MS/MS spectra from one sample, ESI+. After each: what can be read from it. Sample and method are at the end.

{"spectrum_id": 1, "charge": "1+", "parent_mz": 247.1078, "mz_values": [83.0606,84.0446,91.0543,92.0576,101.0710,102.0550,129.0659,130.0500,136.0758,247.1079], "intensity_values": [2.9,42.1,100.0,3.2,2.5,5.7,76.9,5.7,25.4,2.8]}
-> Neutral formula C13H14N2O3 ([M+H]+); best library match Antineoplaston A10, SMILES O=C1CCC(NC(=O)Cc2ccccc2)C(=O)N1. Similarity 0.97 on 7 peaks. Observed at 531 s.
Peak assignments: 247.1079 C13H15N2O3+ precursor; 136.0758 C8H10NO+; 129.0659 C5H9N2O2+; 101.0710 C4H9N2O+; 91.0543 C7H7+ benzyl/tropylium; 84.0446 C4H6NO+; 83.0606 C4H7N2+

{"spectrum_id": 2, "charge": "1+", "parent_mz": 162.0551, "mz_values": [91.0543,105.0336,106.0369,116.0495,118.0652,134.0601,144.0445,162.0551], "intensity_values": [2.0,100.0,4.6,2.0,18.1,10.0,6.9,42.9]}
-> Ion formula C9H8NO2+; adduct and structure open. (p = 0.99). Observed at 531 s.
Peak assignments: 162.0551 C9H8NO2+ precursor; 144.0445 C9H6NO+; 134.0601 C8H8NO+; 118.0652 C8H8N+; 105.0336 C7H5O+

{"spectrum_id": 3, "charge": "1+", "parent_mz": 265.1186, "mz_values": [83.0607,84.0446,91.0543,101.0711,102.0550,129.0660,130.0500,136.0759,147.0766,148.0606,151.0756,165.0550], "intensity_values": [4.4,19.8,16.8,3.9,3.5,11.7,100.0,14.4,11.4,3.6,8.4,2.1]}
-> C13H16N2O4, seen as [M+H]+. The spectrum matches Phenylacetylglutamine, NC(=O)CCC(NC(=O)Cc1ccccc1)C(=O)O (MSI level 2). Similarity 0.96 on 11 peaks. Observed at 532 s.
Peak assignments: 147.0766 C5H11N2O3+; 136.0759 C8H10NO+; 130.0500 C5H8NO3+; 129.0660 C5H9N2O2+; 102.0550 C4H8NO2+; 101.0711 C4H9N2O+; 91.0543 C7H7+ benzyl/tropylium; 84.0446 C4H6NO+; 83.0607 C4H7N2+

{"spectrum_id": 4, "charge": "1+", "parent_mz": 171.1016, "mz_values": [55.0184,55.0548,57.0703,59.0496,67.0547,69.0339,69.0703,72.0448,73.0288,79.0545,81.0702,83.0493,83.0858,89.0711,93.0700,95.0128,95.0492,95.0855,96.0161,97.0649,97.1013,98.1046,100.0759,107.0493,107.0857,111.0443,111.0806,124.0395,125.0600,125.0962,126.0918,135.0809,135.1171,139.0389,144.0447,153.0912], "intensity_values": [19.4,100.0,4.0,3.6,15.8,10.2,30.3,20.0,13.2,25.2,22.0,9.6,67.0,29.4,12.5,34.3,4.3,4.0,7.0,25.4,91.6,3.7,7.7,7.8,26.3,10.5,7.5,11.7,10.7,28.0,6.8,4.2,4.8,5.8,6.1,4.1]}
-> Ion formula C9H15O3+; adduct and structure open. (p = 1.00). Observed at 532 s.
Peak assignments: 153.0912 C9H13O2+; 135.0809 C9H11O+; 125.0962 C8H13O+; 125.0600 C7H9O2+; 111.0806 C7H11O+; 111.0443 C6H7O2+; 107.0857 C8H11+; 107.0493 C7H7O+; 97.1013 C7H13+; 97.0649 C6H9O+; 95.0492 C6H7O+; 93.0700 C7H9+; 83.0858 C6H11+; 83.0493 C5H7O+; 81.0702 C6H9+; 79.0545 C6H7+; 73.0288 C3H5O2+; 69.0703 C5H9+; 69.0339 C4H5O+; 67.0547 C5H7+; 55.0548 C4H7+; 55.0184 C3H3O+

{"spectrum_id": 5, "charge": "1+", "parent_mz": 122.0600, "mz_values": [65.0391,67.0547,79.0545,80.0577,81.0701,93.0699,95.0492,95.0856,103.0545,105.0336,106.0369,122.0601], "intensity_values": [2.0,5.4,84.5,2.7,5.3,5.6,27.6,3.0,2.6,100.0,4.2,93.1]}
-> Ion formula C7H8NO+; adduct and structure open. (p = 1.00). Observed at 534 s.
Peak assignments: 122.0601 C7H8NO+ precursor; 105.0336 C7H5O+; 95.0492 C6H7O+; 79.0545 C6H7+; 67.0547 C5H7+

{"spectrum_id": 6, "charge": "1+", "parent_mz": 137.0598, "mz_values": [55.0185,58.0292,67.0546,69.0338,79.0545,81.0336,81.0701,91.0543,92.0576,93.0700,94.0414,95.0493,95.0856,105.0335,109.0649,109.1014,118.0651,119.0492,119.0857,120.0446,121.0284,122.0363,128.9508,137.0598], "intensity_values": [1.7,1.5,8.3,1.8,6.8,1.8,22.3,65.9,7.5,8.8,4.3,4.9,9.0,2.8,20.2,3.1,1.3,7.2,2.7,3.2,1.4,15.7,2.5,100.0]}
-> Ion formula C8H9O2+; adduct and structure open. (p = 1.00). Observed at 535 s.
Peak assignments: 137.0598 C8H9O2+ precursor; 122.0363 C7H6O2+•; 119.0492 C8H7O+; 109.0649 C7H9O+; 105.0335 C7H5O+; 95.0493 C6H7O+; 93.0700 C7H9+; 91.0543 C7H7+; 81.0701 C6H9+; 79.0545 C6H7+; 67.0546 C5H7+

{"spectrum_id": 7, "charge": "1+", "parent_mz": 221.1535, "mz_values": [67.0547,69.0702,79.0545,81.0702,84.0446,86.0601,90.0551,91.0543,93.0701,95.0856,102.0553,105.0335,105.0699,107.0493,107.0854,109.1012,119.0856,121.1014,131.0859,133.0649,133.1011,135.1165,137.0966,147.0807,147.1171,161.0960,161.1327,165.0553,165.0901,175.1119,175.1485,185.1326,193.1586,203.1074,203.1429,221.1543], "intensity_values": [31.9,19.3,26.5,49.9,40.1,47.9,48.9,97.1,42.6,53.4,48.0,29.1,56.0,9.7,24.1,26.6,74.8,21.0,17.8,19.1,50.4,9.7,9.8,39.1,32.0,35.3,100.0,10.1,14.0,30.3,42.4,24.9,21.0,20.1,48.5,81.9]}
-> Ion formula C14H21O2+; adduct and structure open. (p = 1.00). Observed at 536 s.
Peak assignments: 221.1543 C14H21O2+ precursor; 203.1429 C14H19O+; 193.1586 C13H21O+; 185.1326 C14H17+; 175.1485 C13H19+; 175.1119 C12H15O+; 161.1327 C12H17+; 161.0960 C11H13O+; 147.1171 C11H15+; 147.0807 C10H11O+; 137.0966 C9H13O+; 135.1165 C10H15+; 133.1011 C10H13+; 133.0649 C9H9O+; 131.0859 C10H11+; 121.1014 C9H13+; 119.0856 C9H11+; 109.1012 C8H13+; 107.0854 C8H11+; 107.0493 C7H7O+; 105.0699 C8H9+; 105.0335 C7H5O+; 95.0856 C7H11+; 93.0701 C7H9+; 91.0543 C7H7+; 81.0702 C6H9+; 79.0545 C6H7+; 69.0702 C5H9+; 67.0547 C5H7+

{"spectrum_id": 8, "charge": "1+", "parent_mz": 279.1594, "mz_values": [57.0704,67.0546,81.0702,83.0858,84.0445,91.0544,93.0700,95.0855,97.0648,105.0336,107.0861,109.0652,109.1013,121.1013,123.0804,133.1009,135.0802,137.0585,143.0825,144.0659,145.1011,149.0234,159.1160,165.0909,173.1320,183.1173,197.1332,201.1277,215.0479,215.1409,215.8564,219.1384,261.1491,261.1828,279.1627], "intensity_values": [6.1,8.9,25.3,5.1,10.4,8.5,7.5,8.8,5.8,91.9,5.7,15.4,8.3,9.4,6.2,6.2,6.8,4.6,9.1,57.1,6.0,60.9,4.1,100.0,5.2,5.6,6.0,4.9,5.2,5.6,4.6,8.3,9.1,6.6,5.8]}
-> Likely formula C16H22O4 ([M+H]+, ion C16H23O4+). (p = 0.95). Observed at 536 s.
Peak assignments: 279.1627 C16H23O4+ precursor; 261.1491 C16H21O3+; 219.1384 C14H19O2+; 201.1277 C14H17O+; 197.1332 C15H17+; 183.1173 C14H15+; 173.1320 C13H17+; 165.0909 C10H13O2+; 149.0234 C8H5O3+; 145.1011 C11H13+; 135.0802 C9H11O+; 133.1009 C10H13+; 123.0804 C8H11O+; 121.1013 C9H13+; 109.1013 C8H13+; 109.0652 C7H9O+; 107.0861 C8H11+; 105.0336 C7H5O+; 97.0648 C6H9O+; 95.0855 C7H11+; 93.0700 C7H9+; 91.0544 C7H7+; 83.0858 C6H11+; 81.0702 C6H9+; 67.0546 C5H7+; 57.0704 C4H9+
Ranked candidates for C16H22O4 [M+H]+: alpha-Cehc, Cc1c(C)c2c(c(C)c1O)CCC(C)(CCC(=O)O)O2: 12%; alpha-tocopheronolactone, Cc1c(C)c(O)c(CCC2(C)CCC(=O)O2)c(C)c1O: 12%; other: 76%

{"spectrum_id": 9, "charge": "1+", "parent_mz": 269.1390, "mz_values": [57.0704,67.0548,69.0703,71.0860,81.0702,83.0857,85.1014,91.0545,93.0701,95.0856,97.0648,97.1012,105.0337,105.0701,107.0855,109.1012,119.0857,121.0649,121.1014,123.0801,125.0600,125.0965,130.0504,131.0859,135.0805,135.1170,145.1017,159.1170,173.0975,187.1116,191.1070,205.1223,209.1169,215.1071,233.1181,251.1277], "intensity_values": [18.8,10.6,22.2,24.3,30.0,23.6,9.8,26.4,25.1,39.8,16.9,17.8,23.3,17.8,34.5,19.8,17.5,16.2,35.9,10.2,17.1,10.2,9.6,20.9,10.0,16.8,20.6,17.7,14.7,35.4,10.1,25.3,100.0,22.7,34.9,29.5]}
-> Ion formula C14H21O5+; adduct and structure open. (p = 0.95). Observed at 537 s.
Peak assignments: 251.1277 C14H19O4+; 233.1181 C14H17O3+; 215.1071 C14H15O2+; 209.1169 C12H17O3+; 205.1223 C13H17O2+; 191.1070 C12H15O2+; 187.1116 C13H15O+; 159.1170 C12H15+; 145.1017 C11H13+; 135.1170 C10H15+; 135.0805 C9H11O+; 131.0859 C10H11+; 125.0965 C8H13O+; 125.0600 C7H9O2+; 123.0801 C8H11O+; 121.1014 C9H13+; 121.0649 C8H9O+; 119.0857 C9H11+; 109.1012 C8H13+; 107.0855 C8H11+; 105.0701 C8H9+; 105.0337 C7H5O+; 97.1012 C7H13+; 97.0648 C6H9O+; 95.0856 C7H11+; 93.0701 C7H9+; 91.0545 C7H7+; 85.1014 C6H13+; 83.0857 C6H11+; 81.0702 C6H9+; 71.0860 C5H11+; 69.0703 C5H9+; 67.0548 C5H7+; 57.0704 C4H9+

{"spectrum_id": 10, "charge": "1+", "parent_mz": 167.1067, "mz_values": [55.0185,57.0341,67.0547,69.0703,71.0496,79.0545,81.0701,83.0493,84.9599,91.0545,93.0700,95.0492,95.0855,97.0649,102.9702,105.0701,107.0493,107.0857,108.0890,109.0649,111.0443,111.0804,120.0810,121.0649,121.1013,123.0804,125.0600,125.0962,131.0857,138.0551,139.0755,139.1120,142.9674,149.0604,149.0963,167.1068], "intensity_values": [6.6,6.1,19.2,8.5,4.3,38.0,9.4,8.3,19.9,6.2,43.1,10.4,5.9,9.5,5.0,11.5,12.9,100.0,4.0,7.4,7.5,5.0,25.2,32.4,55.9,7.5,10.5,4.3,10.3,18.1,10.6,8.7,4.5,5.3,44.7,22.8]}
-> Precursor ion composition C10H15O2+; no structure assigned. Observed at 538 s.
Peak assignments: 167.1068 C10H15O2+ precursor; 149.0963 C10H13O+; 139.1120 C9H15O+; 139.0755 C8H11O2+; 131.0857 C10H11+; 125.0962 C8H13O+; 125.0600 C7H9O2+; 123.0804 C8H11O+; 121.1013 C9H13+; 121.0649 C8H9O+; 111.0804 C7H11O+; 111.0443 C6H7O2+; 109.0649 C7H9O+; 107.0857 C8H11+; 107.0493 C7H7O+; 105.0701 C8H9+; 97.0649 C6H9O+; 95.0855 C7H11+; 95.0492 C6H7O+; 93.0700 C7H9+; 91.0545 C7H7+; 83.0493 C5H7O+; 81.0701 C6H9+; 79.0545 C6H7+; 71.0496 C4H7O+; 69.0703 C5H9+; 67.0547 C5H7+; 57.0341 C3H5O+; 55.0185 C3H3O+

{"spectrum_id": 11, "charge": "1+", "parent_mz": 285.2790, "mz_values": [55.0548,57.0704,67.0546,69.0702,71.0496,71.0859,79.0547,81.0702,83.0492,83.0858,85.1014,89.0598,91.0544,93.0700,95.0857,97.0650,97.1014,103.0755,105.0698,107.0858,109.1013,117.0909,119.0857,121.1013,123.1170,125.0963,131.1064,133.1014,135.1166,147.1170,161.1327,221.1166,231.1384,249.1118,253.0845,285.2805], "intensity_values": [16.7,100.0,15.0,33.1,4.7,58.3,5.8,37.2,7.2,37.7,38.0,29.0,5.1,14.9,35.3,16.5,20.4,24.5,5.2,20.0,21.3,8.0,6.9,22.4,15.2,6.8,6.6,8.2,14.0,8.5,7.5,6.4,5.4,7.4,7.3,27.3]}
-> Ion formula C18H37O2+; adduct and structure open. (p = 1.00). Observed at 539 s.
Peak assignments: 285.2805 C18H37O2+ precursor; 135.1166 C10H15+; 131.1064 C7H15O2+; 125.0963 C8H13O+; 123.1170 C9H15+; 121.1013 C9H13+; 117.0909 C6H13O2+; 109.1013 C8H13+; 107.0858 C8H11+; 103.0755 C5H11O2+; 97.1014 C7H13+; 97.0650 C6H9O+; 95.0857 C7H11+; 93.0700 C7H9+; 85.1014 C6H13+; 83.0858 C6H11+; 83.0492 C5H7O+; 81.0702 C6H9+; 79.0547 C6H7+; 71.0859 C5H11+; 71.0496 C4H7O+; 69.0702 C5H9+; 67.0546 C5H7+; 57.0704 C4H9+; 55.0548 C4H7+

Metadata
Sample origin: Homo sapiens
MS platform: Q Exactive
Study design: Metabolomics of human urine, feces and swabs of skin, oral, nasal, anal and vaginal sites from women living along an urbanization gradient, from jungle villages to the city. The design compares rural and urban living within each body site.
Material: urine
Method: C18 positive ESI, Q Exactive
Clinical group: healthy
Extract: methanol
Data set: Amerindians UrbanizationGradient
